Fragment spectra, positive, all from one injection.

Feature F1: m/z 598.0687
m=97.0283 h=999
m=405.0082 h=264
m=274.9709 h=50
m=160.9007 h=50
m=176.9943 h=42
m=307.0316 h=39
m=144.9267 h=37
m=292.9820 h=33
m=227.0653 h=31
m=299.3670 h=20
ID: Likely formula C15H22N2O18P2 ([M+NH4]+, ion C15H26N3O18P2+). Class: Pyrimidine nucleotides. RT = 7.6 min.
Structure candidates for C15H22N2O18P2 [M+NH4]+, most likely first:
Uridine 5'-diphosphoglucuronic acid, O=C(O)C1OC(OP(=O)(O)OP(=O)(O)OCC2OC(n3ccc(=O)[nH]c3=O)C(O)C2O)C(O)C(O)C1O, p=0.30
O=CC(O)C(O)C(O)C(O)C(=O)OP(=O)(OCC1OC(n2ccc(=O)[nH]c2=O)C(O)C1O)OP(=O)(O)O, p=0.07
O=C(O)C1OC(OC2C(COP(=O)(O)OP(=O)(O)O)OC(n3ccc(=O)[nH]c3=O)C2O)C(O)C(O)C1O, p=0.06
O=C(O)C1OC(O)C(OP(=O)(O)OP(=O)(O)OCC2OC(n3ccc(=O)[nH]c3=O)C(O)C2O)C(O)C1O, p=0.05
other, p=0.52
Peak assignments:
405.0082 = C9H15N2O12P2+
274.9709 = C5H9O9P2+
176.9943 = C5H6O5P+
97.0283 = C5H5O2+

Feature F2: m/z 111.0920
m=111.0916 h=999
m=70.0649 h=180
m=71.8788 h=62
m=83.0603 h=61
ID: The ion is C6H11N2+. RT = 8.8 min.
Peak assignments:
111.0916 = C6H11N2+ (precursor)
83.0603 = C4H7N2+ (C2H4 lost)
70.0649 = C4H8N+ (C2H3N lost)

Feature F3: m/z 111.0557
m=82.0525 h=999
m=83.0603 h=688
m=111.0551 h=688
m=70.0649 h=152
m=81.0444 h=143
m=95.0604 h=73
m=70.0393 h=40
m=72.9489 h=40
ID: Likely formula C5H6N2O ([M+H]+, ion C5H7N2O+). Class: Azoles. RT = 6.1 min.
Structure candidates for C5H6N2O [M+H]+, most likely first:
Imidazole-4-acetaldehyde, O=CCc1c[nH]cn1, p=0.48
other, p=0.52
Peak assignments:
111.0551 = C5H7N2O+ (precursor)
83.0603 = C4H7N2+ (CO lost)
81.0444 = C4H5N2+ (CH2O lost)

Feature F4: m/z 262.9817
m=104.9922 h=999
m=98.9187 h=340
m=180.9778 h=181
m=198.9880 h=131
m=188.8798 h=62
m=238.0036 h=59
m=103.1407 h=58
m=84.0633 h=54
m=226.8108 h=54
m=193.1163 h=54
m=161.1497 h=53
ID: Not annotated. RT = 5.8 min

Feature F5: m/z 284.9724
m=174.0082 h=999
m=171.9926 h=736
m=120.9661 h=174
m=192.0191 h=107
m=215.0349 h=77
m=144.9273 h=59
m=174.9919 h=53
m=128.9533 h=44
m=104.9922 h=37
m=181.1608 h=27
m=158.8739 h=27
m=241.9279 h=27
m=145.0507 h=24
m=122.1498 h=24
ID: Unknown. RT = 6.2 min

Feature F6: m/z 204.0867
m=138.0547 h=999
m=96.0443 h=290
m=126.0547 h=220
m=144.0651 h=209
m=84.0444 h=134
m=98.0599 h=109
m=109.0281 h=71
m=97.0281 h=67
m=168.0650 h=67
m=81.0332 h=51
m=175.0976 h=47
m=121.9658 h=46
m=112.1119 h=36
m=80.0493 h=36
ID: The ion is C8H14NO5+. Class: Organooxygen compounds. RT = 6.7 min.
Peak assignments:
168.0650 = C8H10NO3+ (2 H2O lost)
144.0651 = C6H10NO3+ (C2H4O2 lost)
138.0547 = C7H8NO2+ (CH6O3 lost)
126.0547 = C6H8NO2+ (C2H6O3 lost)
109.0281 = C6H5O2+ (C2H9NO3 lost)
98.0599 = C5H8NO+
97.0281 = C5H5O2+
96.0443 = C5H6NO+
84.0444 = C4H6NO+
81.0332 = C5H5O+

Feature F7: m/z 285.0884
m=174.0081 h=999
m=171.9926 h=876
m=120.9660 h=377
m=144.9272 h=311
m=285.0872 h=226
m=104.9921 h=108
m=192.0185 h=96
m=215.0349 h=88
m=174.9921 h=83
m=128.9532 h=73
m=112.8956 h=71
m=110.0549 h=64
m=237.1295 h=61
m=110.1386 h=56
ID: No confident match or formula. RT = 6.2 min

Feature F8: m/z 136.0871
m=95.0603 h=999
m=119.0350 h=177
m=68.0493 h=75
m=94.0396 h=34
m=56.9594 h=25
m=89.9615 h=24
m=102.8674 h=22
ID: The ion is C7H10N3+. RT = 6.1 min.
Peak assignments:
95.0603 = C5H7N2+ (C2H3N lost)
68.0493 = C4H6N+ (C3H4N2 lost)

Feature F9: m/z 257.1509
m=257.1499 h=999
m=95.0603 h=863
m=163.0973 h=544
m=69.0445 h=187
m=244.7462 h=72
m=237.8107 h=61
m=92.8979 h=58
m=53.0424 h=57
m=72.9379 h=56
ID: Likely formula C13H16N6 ([M+H]+, ion C13H17N6+). RT = 7.8 min.
Peak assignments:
257.1499 = C13H17N6+ (precursor)
163.0973 = C8H11N4+ (C5H6N2 lost)
95.0603 = C5H7N2+
69.0445 = C3H5N2+

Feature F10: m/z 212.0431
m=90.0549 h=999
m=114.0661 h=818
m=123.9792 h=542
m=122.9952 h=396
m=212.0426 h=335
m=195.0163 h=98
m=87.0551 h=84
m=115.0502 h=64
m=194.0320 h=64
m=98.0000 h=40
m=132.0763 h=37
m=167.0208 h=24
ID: Neutral formula C4H10N3O5P ([M+H]+); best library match Phosphocreatine, SMILES CN(CC(=O)O)C(=N)NP(=O)(O)O. Isomers are not excluded. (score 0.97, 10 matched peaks). RT = 7.0 min.
Peak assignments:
212.0426 = C4H11N3O5P+ (precursor)
195.0163 = C4H8N2O5P+ (NH3 lost)
194.0320 = C4H9N3O4P+ (H2O lost)
167.0208 = C3H8N2O4P+ (CH3NO lost)
132.0763 = C4H10N3O2+ (piece *NC(=N)N(C)CC(=O)O)
123.9792 = CH3NO4P+ (C3H8N2O lost)
115.0502 = C4H7N2O2+ (piece *C(=N)N(C)CC(=O)O)
114.0661 = C4H8N3O+ (H3PO4 lost)
90.0549 = C3H8NO2+
87.0551 = C3H7N2O+

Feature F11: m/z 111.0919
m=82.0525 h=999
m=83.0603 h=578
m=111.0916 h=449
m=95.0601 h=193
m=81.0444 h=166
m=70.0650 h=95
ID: The ion is C6H11N2+. RT = 6.0 min.
Peak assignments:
111.0916 = C6H11N2+ (precursor)
95.0601 = C5H7N2+ (CH4 lost)
83.0603 = C4H7N2+ (C2H4 lost)
81.0444 = C4H5N2+ (C2H6 lost)
70.0650 = C4H8N+ (C2H3N lost)

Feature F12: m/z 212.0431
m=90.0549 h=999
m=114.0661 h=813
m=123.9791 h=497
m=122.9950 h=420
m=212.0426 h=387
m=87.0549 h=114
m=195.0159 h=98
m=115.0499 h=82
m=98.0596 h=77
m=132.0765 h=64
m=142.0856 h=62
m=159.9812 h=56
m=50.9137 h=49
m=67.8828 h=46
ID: C4H10N3O5P, seen as [M+H]+. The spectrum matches Phosphocreatine, CN(CC(=O)O)C(=N)NP(=O)(O)O (MSI level 2). A positional isomer or stereoisomer could give the same spectrum. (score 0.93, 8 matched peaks). RT = 7.5 min.
Peak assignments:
212.0426 = C4H11N3O5P+ (precursor)
195.0159 = C4H8N2O5P+ (NH3 lost)
132.0765 = C4H10N3O2+ (piece *NC(=N)N(C)CC(=O)O)
123.9791 = CH3NO4P+ (C3H8N2O lost)
115.0499 = C4H7N2O2+ (piece *C(=N)N(C)CC(=O)O)
114.0661 = C4H8N3O+ (H3PO4 lost)
90.0549 = C3H8NO2+
87.0549 = C3H7N2O+

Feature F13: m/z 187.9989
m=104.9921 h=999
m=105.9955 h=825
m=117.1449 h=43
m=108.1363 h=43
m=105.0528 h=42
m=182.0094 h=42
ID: No annotation. RT = 5.9 min

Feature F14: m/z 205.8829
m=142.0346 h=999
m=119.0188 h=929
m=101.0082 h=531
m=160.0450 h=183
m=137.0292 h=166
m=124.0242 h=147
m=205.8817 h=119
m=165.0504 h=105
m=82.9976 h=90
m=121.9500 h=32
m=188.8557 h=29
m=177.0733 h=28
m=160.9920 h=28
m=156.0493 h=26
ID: No confident match or formula. RT = 8.9 min

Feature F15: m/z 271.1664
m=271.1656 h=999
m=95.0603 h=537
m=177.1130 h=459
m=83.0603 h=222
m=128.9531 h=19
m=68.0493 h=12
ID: Likely formula C14H18N6 ([M+H]+, ion C14H19N6+). RT = 7.4 min.
Peak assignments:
271.1656 = C14H19N6+ (precursor)
95.0603 = C5H7N2+
83.0603 = C4H7N2+

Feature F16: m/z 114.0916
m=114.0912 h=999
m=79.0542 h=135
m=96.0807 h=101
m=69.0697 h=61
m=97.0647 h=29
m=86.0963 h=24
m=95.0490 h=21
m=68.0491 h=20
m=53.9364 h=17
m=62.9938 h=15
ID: Putatively Caprolactam (C6H11NO, [M+H]+): O=C1CCCCCN1 Could also be Cyclohexanone oxime (ON=C1CCCCC1). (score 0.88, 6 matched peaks). RT = 9.0 min.
Peak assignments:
114.0912 = C6H12NO+ (precursor)
97.0647 = C6H9O+ (NH3 lost)
96.0807 = C6H10N+ (H2O lost)
86.0963 = C5H12N+ (CO lost)
79.0542 = C6H7+ (H2O + NH3 lost)
69.0697 = C5H9+ (CH3NO lost)
68.0491 = C4H6N+ (C2H6O lost)

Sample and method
Acquired on: Thermo Fusion
Run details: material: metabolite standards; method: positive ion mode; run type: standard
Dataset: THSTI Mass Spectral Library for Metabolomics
Tags: metabolomics, standards
Repository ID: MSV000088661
